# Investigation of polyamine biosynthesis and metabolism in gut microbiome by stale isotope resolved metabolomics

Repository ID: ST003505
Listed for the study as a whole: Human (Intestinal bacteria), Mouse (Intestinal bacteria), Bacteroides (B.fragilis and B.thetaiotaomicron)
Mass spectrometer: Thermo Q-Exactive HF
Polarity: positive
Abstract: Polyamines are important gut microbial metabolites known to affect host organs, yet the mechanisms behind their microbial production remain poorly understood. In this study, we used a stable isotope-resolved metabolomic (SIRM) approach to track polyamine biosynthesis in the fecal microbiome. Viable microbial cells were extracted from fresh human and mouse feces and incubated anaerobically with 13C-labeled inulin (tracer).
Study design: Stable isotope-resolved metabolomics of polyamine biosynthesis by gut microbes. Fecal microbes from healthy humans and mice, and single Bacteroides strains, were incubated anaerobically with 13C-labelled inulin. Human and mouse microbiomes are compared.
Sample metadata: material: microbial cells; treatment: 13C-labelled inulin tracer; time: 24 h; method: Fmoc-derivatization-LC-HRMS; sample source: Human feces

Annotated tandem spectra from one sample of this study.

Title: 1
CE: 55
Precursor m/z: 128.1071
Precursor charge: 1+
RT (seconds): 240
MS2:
53.0030 <12>  55.0187 <8>  55.0551 <307>(C4H7+ (loss of C3H7NO))  55.9352 <771>  57.0343 <35>(C3H5O+ (loss of C4H9N))  57.0707 <53>(C4H9+ (loss of C3H5NO))  58.0659 <9>  59.0499 <92>(C3H7O+ (loss of C4H7N))
67.0549 <143>(C5H7+ (loss of C2H7NO))  68.0582 <10>  69.0706 <478>(C5H9+ (loss of C2H5NO))  70.9586 <13>  71.0498 <11>  73.0654 <61>(C4H9O+ (loss of C3H5N))  79.0549 <10>  81.0705 <51>(C6H9+ (loss of CH5NO))
83.0860 <143>(C6H11+ (loss of CH3NO))  84.0814 <10>  86.0603 <64>(C4H8NO+ (loss of C3H6))  86.0969 <784>(C5H12N+ (loss of C2H2O))  87.0447 <13>  87.1001 <17>  88.9688 <50>  97.0079 <8>
109.1013 <56>  111.0806 <10>  124.0186 <11>  128.1069 <1000>(C7H14NO+ precursor)
Result: C7H14NO+; most likely C7H13NO as [M+H]+. No structure assigned.
Chance of each structure: 0.28 1-acetylpiperidine, CC(=O)N1CCCCC1 as [M+H]+ | 0.10 3-Amino-5-methylhexanoic acid, CC(C)CC(N)CC(=O)O as [M+H-H2O]+ | 0.62 not listed

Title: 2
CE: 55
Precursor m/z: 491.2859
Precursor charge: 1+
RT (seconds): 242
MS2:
70.0659 <1000>(C4H8N+)  71.0692 <19>  72.0815 <70>(C4H10N+)  91.0547 <31>  119.0492 <33>  120.0808 <17>  136.0756 <256>(C8H10NO+)  229.1541 <27>
Result: The ion is C25H39N4O6+.

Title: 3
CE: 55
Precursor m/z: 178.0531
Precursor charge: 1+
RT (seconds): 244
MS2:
56.0139 <77>(C2H2NO+)  59.0499 <20>  60.0453 <36>  67.0549 <25>  69.0702 <14>  70.0295 <561>(C3H4NO+)  72.0448 <17>  74.9906 <630>(C2H3OS+)
75.9935 <13>  76.0222 <403>(C2H6NS+)  79.0548 <19>  81.0707 <19>  88.0220 <435>(C3H6NS+ (loss of C3H6O3))  88.0398 <1000>(C3H6NO2+ (loss of C3H6OS))  91.0546 <71>  93.0701 <68>
95.0860 <31>  98.0240 <404>(C4H4NO2+ (loss of C2H8OS))  104.0166 <107>(C3H6NOS+ (loss of C3H6O2))  105.0700 <127>  113.1347 <14>  116.0344 <228>(C4H6NO3+ (loss of C2H6S))  119.0857 <35>  121.1013 <30>
130.0499 <60>(C5H8NO3+ (loss of CH4S))  132.0804 <15>  161.1324 <21>  164.0399 <18>
Result: C6H12NO3S+; most likely C6H11NO3S as [M+H]+. No structure assigned. Likely class: Carboxylic acids and derivatives.

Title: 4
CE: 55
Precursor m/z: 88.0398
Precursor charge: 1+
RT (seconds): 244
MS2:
57.0344 <17>  61.0292 <1000>(C2H5O2+ (loss of HCN))  69.0705 <57>  70.0659 <36>  71.0499 <31>  72.0450 <33>
Result: The ion is C3H6NO2+.

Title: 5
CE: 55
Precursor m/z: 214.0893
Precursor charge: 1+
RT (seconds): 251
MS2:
51.0237 <66>(C4H3+)  53.0032 <15>  53.0395 <703>(C4H5+)  54.0427 <15>  55.0187 <53>(C3H3O+)  55.0551 <90>(C4H7+)  57.0708 <115>(C4H9+)  67.0550 <69>(C5H7+)
69.0705 <67>(C5H9+)  70.0659 <38>  72.0815 <64>(C4H10N+)  77.0391 <64>(C6H5+)  79.0549 <35>  81.0339 <64>(C5H5O+)  81.0704 <151>(C6H9+)  83.0496 <32>
83.0861 <40>(C6H11+)  84.0813 <35>  86.0969 <19>  88.0763 <88>(C4H10NO+)  91.0546 <32>  93.0704 <30>  95.0495 <1000>(C6H7O+)  95.0859 <119>(C7H11+)
96.0531 <43>  97.0653 <18>  105.0449 <211>  105.0703 <14>  109.1013 <14>  112.0757 <12>  119.0856 <47>(C9H11+ (loss of CH5NO2S))  121.1014 <14>
123.1168 <51>(C9H15+ (loss of CHNO2S))  141.0004 <355>(C6H5O2S+ (loss of C4H11N))  158.0273 <33>  168.9893 <18>
Result: The ion is C10H16NO2S+.
